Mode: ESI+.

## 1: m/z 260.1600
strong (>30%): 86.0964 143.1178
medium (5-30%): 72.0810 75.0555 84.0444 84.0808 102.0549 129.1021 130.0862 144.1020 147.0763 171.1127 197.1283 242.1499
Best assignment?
Main product ions: 143.1178 C7H15N2O+, 86.0964 C5H12N+, 72.0810 C4H10N+. C11H22N3O4+; most likely C11H21N3O4 as [M+H]+. No structure assigned. tR 0.5 min.
Structure candidates for C11H21N3O4 [M+H]+, most likely first: Gln-Ile, CCC(C)C(NC(=O)C(N)CCC(N)=O)C(=O)O 13% | Gln-Leu, CC(C)CC(NC(=O)C(N)CCC(N)=O)C(=O)O 4% | something else 83%

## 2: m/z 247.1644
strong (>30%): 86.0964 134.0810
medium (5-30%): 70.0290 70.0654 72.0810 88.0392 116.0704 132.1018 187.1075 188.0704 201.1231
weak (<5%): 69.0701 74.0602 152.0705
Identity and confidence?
Fragments: 201.1231 C9H17N2O3+, 134.0810 C5H12NO3+, 132.1018 C6H14NO2+, 116.0704 C5H10NO2+, 86.0964 C5H12N+, 72.0810 C4H10N+. C11H23N2O4+; most likely C11H22N2O4 as [M+H]+. No structure assigned. tR 0.8 min.

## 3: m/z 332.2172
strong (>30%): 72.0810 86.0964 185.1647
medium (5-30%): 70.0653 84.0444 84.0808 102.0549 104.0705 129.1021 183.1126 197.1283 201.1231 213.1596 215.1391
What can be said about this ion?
Peaks explained: 213.1596 C11H21N2O2+, 185.1647 C10H21N2O+, 86.0964 C5H12N+, 72.0810 C4H10N+. C15H30N3O5+; most likely C15H29N3O5 as [M+H]+. No structure assigned. tR 0.6 min.
Structure candidates for C15H29N3O5 [M+H]+, most likely first: Leu-Val-Thr, CC(C)CC(N)C(=O)NC(C(=O)NC(C(=O)O)C(C)O)C(C)C 9% | Ile-Val-Thr, CCC(C)C(N)C(=O)NC(C(=O)NC(C(=O)O)C(C)O)C(C)C 3% | something else 88%

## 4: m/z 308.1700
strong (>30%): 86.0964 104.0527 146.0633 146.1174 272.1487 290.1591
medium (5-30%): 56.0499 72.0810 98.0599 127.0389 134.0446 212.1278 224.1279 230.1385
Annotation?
Fragment formulas: 290.1591 C13H24NO6+, 272.1487 C13H22NO5+. C13H26NO7+; most likely C13H25NO7 as [M+H]+. No structure assigned. tR 0.8 min.

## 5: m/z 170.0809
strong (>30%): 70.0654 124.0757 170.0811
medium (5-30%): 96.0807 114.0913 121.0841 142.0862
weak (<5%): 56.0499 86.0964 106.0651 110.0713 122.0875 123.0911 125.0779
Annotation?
Fragments: 142.0862 C7H12NO2+, 124.0757 C7H10NO+, 96.0807 C6H10N+, 70.0654 C4H8N+. Ion formula C8H12NO3+; adduct and structure open. tR 0.5 min.
Structure candidates for C8H11NO3 [M+H]+, most likely first: CC1OC(=O)C2CCCN2C1=O 13% | something else 87%

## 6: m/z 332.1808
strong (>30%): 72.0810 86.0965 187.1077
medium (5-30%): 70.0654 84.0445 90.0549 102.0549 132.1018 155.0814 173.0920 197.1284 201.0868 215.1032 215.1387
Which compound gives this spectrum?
Fragments: 187.1077 C8H15N2O3+, 86.0965 C5H12N+. C14H26N3O6+; most likely C14H25N3O6 as [M+H]+. No structure assigned. tR 1.0 min.
Structure candidates for C14H25N3O6 [M+H]+, most likely first: Asp-Val-Val, CC(C)C(NC(=O)C(NC(=O)C(N)CC(=O)O)C(C)C)C(=O)O 14% | something else 86%

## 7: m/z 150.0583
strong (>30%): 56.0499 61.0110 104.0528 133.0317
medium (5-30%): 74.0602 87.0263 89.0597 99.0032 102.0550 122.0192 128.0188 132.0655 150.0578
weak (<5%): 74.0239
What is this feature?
Neutral losses: CH2O2 (formic acid (or H2O + CO)) to 104.0528. [M+H]+ of Methionine (C5H11NO2S); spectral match. CSCCC(N)C(=O)O. tR 1.0 min.

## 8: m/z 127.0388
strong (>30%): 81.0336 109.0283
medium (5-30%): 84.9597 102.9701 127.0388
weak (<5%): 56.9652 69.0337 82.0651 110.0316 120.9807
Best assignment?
Fragments: 109.0283 C6H5O2+, 81.0336 C5H5O+. Ion formula C6H7O3+; adduct and structure open. tR 0.8 min.

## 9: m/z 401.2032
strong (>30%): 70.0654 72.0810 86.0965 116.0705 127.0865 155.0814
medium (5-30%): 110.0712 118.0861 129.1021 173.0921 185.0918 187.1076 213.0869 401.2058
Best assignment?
C17H29N4O7+; most likely C17H28N4O7 as [M+H]+. No structure assigned. tR 0.8 min.

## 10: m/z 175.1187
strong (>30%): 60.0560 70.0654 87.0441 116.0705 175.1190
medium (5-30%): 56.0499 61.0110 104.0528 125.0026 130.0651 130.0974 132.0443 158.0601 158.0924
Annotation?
Peaks explained: 130.0974 C5H12N3O+, 116.0705 C5H10NO2+, 87.0441 C4H7O2+, 70.0654 C4H8N+. Ion formula C6H15N4O2+; adduct and structure open. tR 1.0 min.

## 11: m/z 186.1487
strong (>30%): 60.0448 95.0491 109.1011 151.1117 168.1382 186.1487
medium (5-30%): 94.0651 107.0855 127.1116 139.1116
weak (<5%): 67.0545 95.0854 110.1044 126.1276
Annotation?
Ion formula C10H20NO2+; adduct and structure open. May be an in-source fragment. tR 1.1 min.

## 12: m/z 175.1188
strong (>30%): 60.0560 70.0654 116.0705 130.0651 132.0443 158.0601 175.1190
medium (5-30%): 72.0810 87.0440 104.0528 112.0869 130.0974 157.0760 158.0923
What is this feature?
Main product ions: 130.0974 C5H12N3O+, 116.0705 C5H10NO2+, 70.0654 C4H8N+. [M+H]+ of C6H14N4O2. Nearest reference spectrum Arginine, N=C(N)NCCCC(N)C(=O)O; the fit is partial, so an isomer is as likely. tR 0.6 min.

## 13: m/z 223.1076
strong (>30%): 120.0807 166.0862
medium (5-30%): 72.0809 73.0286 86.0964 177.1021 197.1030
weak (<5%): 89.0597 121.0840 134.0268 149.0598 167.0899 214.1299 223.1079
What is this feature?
Fragment formulas: 177.1021 C10H13N2O+, 166.0862 C9H12NO2+, 120.0807 C8H10N+. C11H14N2O3, seen as [M+H]+. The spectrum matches Glycyl-L-phenylalanine, C(N)C(=O)NC(Cc1ccccc1)C(=O)O (MSI level 2). tR 0.9 min.

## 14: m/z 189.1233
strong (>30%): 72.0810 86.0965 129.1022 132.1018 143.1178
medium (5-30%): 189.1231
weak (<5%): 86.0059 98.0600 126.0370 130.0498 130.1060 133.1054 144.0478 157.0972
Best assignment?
Fragments: 132.1018 C6H14NO2+, 129.1022 C6H13N2O+, 86.0965 C5H12N+, 72.0810 C4H10N+. C8H17N2O3+; most likely C8H16N2O3 as [M+H]+. No structure assigned. Class: Carboxylic acids and derivatives. tR 0.6 min.
Structure candidates for C8H16N2O3 [M+H]+, most likely first: Gly-Ile, CCC(C)C(NC(=O)CN)C(=O)O 14% | Gly-Leu, CC(C)CC(NC(=O)CN)C(=O)O 7% | something else 79%

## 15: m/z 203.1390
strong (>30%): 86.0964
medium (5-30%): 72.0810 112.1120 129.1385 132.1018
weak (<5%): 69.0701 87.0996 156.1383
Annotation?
C9H19N2O3+; most likely C9H18N2O3 as [M+H]+. No structure assigned. tR 0.5 min.
Structure candidates for C9H18N2O3 [M+H]+, most likely first: Ala-Ile, CCC(C)C(NC(=O)C(C)N)C(=O)O 13% | Ala-Leu, CC(C)CC(NC(=O)C(C)N)C(=O)O 4% | something else 83%

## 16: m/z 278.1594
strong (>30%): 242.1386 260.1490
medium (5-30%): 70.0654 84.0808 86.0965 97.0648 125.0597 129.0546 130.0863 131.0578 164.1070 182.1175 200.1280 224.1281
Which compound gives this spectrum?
Fragments: 260.1490 C12H22NO5+, 242.1386 C12H20NO4+, 200.1280 C10H18NO3+, 182.1175 C10H16NO2+, 86.0965 C5H12N+, 84.0808 C5H10N+. C12H24NO6+; most likely C12H23NO6 as [M+H]+. No structure assigned. tR 1.0 min.

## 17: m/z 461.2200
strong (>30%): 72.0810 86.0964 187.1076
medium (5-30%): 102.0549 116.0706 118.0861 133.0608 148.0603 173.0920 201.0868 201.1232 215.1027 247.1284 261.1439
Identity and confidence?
Fragments: 215.1027 C9H15N2O4+, 187.1076 C8H15N2O3+, 86.0964 C5H12N+, 72.0810 C4H10N+. C19H33N4O9+; most likely C19H32N4O9 as [M+H]+. No structure assigned. tR 0.8 min.

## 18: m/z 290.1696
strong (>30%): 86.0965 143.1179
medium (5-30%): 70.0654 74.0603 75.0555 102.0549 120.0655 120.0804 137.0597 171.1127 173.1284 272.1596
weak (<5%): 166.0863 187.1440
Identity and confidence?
Fragments: 143.1179 C7H15N2O+, 86.0965 C5H12N+. C12H24N3O5+; most likely C12H23N3O5 as [M+H]+. No structure assigned. tR 0.5 min.
Structure candidates for C12H23N3O5 [M+H]+, most likely first: Leu-Ser-Ala, CC(C)CC(N)C(=O)NC(CO)C(=O)NC(C)C(=O)O 8% | Ser-Leu-Ala, CC(C)CC(NC(=O)C(N)CO)C(=O)NC(C)C(=O)O 7% | Gly-Leu-Thr, CC(C)CC(NC(=O)CN)C(=O)NC(C(=O)O)C(C)O 6% | something else 79%

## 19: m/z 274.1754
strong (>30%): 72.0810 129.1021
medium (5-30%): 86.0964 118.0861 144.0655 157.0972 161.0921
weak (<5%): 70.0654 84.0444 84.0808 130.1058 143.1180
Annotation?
Main product ions: 161.0921 C6H13N2O3+, 157.0972 C7H13N2O2+, 129.1021 C6H13N2O+, 118.0861 C5H12NO2+, 86.0964 C5H12N+, 72.0810 C4H10N+. C12H24N3O4+; most likely C12H23N3O4 as [M+H]+. No structure assigned. tR 0.7 min.
Structure candidates for C12H23N3O4 [M+H]+, most likely first: Gly-Val-Val, CC(C)C(NC(=O)C(NC(=O)CN)C(C)C)C(=O)O 45% | Val-Gly-Val, CC(C)C(N)C(=O)NCC(=O)NC(C(=O)O)C(C)C 5% | something else 50%

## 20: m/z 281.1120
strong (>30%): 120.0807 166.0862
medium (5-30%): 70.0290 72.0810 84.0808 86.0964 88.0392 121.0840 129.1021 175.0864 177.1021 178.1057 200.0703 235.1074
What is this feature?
Marker ions: 120.0807 phenylalanine immonium. C13H16N2O5, [M+H]+: Asp-Phe or an isomer (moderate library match). NC(CC(=O)O)C(=O)NC(Cc1ccccc1)C(=O)O. tR 0.8 min.

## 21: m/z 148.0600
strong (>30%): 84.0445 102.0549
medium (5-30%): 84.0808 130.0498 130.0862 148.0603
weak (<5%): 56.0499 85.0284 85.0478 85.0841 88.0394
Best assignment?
Fragment formulas: 130.0498 C5H8NO3+, 102.0549 C4H8NO2+, 84.0445 C4H6NO+, 56.0499 C3H6N+. C5H9NO4, seen as [M+H]+. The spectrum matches glutamic acid, O=C(O)C(N)CCC(=O)O (MSI level 2). tR 1.0 min.

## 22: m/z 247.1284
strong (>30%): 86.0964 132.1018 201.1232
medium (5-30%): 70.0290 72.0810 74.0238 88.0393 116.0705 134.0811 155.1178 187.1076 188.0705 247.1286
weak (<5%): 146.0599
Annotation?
Assigned ions: 201.1232 C9H17N2O3+, 86.0964 C5H12N+. Ion formula C10H19N2O5+; adduct and structure open. tR 0.7 min.

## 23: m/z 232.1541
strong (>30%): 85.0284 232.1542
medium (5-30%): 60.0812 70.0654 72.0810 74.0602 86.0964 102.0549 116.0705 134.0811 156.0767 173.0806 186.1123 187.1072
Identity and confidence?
Fragments: 173.0806 C8H13O4+, 134.0811 C5H12NO3+, 86.0964 C5H12N+, 85.0284 C4H5O2+, 72.0810 C4H10N+, 70.0654 C4H8N+. Fragments are those of a acylcarnitine. Mass fits CAR 4:0, C11H21NO4, as [M+H]+. Branching and the place of the chain on the backbone are not determined. tR 0.4 min.

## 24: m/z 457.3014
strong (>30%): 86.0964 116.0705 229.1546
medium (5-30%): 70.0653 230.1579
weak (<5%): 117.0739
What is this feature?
Peaks explained: 229.1546 C11H21N2O3+, 116.0705 C5H10NO2+, 86.0964 C5H12N+, 70.0653 C4H8N+. Ion formula C22H41N4O6+; adduct and structure open. tR 0.9 min.

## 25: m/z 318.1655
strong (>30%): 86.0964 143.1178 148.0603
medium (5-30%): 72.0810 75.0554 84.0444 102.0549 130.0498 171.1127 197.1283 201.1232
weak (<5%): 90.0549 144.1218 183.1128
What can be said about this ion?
Peaks explained: 201.1232 C9H17N2O3+, 148.0603 C5H10NO4+, 143.1178 C7H15N2O+, 86.0964 C5H12N+. C13H24N3O6+; most likely C13H23N3O6 as [M+H]+. No structure assigned. tR 0.5 min.

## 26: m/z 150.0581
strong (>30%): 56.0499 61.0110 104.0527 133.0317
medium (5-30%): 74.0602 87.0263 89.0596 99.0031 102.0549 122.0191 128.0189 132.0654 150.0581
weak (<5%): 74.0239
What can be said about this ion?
Assigned ions: 133.0317 C5H9O2S+, 104.0527 C4H10NS+, 102.0549 C4H8NO2+, 87.0263 C4H7S+, 61.0110 C2H5S+, 56.0499 C3H6N+. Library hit: Methionine; C5H11NO2S; [M+H]+; CSCCC(N)C(=O)O. tR 0.6 min.

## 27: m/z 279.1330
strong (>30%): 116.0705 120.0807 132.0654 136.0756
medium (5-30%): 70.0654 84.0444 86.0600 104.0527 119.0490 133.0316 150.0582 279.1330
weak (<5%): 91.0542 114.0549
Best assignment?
Main product ions: 136.0756 C8H10NO+, 132.0654 C5H10NO3+, 120.0807 C8H10N+, 116.0705 C5H10NO2+, 86.0600 C4H8NO+, 70.0654 C4H8N+. Ion formula C14H19N2O4+; adduct and structure open. Class: Carboxylic acids and derivatives. tR 0.4 min.

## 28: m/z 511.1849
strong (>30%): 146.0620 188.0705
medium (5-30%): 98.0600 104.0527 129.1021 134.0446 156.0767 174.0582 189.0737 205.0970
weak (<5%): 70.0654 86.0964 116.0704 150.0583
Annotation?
Unassigned. tR 0.9 min.

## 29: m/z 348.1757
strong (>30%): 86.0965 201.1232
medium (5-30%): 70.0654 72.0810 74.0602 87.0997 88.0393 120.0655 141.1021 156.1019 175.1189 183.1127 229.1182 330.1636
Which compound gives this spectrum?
Assigned ions: 229.1182 C10H17N2O4+, 201.1232 C9H17N2O3+, 120.0655 C4H10NO3+, 86.0965 C5H12N+. C14H26N3O7+; most likely C14H25N3O7 as [M+H]+. No structure assigned. tR 0.6 min.
Structure candidates for C14H25N3O7 [M+H]+, most likely first: Asp-Leu-Thr, CC(C)CC(NC(=O)C(N)CC(=O)O)C(=O)NC(C(=O)O)C(C)O 13% | Asp-Ile-Thr, CCC(C)C(NC(=O)C(N)CC(=O)O)C(=O)NC(C(=O)O)C(C)O 7% | something else 80%

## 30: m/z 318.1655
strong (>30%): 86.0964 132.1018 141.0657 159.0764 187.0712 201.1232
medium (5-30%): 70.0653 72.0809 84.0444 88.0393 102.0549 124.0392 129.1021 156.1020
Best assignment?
Peaks explained: 201.1232 C9H17N2O3+, 86.0964 C5H12N+. C13H24N3O6+; most likely C13H23N3O6 as [M+H]+. No structure assigned. tR 0.9 min.
Structure candidates for C13H23N3O6 [M+H]+, most likely first: Glu-Gly-Ile, CCC(C)C(NC(=O)CNC(=O)C(N)CCC(=O)O)C(=O)O 9% | Glu-Gly-Leu, CC(C)CC(NC(=O)CNC(=O)C(N)CCC(=O)O)C(=O)O 4% | Gly-Glu-Ile, CCC(C)C(NC(=O)C(CCC(=O)O)NC(=O)CN)C(=O)O 4% | Gly-Glu-Leu, CC(C)CC(NC(=O)C(CCC(=O)O)NC(=O)CN)C(=O)O 3% | something else 80%

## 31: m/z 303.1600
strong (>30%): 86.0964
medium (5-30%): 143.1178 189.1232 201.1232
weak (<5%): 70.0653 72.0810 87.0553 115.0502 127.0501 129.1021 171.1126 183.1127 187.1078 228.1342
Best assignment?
No confident match or formula. tR 0.5 min.

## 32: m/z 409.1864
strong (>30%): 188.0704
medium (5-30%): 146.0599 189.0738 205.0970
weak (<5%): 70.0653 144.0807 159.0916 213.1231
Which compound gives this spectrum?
Main product ions: 205.0970 C11H13N2O2+, 188.0704 C11H10NO2+, 146.0599 C9H8NO+, 70.0653 C4H8N+. Ion formula C22H25N4O4+; adduct and structure open. tR 0.7 min.
Structure candidates for C11H12N2O2 [2M+H]+, most likely first: Tryptophan, NC(Cc1c[nH]c2ccccc12)C(=O)O 30% | something else 70%

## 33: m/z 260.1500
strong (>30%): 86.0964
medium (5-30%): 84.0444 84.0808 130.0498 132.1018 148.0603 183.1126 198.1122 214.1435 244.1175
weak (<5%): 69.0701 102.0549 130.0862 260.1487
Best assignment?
Main product ions: 132.1018 C6H14NO2+, 86.0964 C5H12N+, 84.0444 C4H6NO+. C12H22NO5+; most likely C12H21NO5 as [M+H]+. No structure assigned. tR 0.8 min.

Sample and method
Source given for the study: environmental samples
Instrument: Q Exactive
Preparation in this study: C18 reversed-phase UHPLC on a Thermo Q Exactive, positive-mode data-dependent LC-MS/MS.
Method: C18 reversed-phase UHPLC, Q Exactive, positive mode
Project: EMP 500 Metabolomics
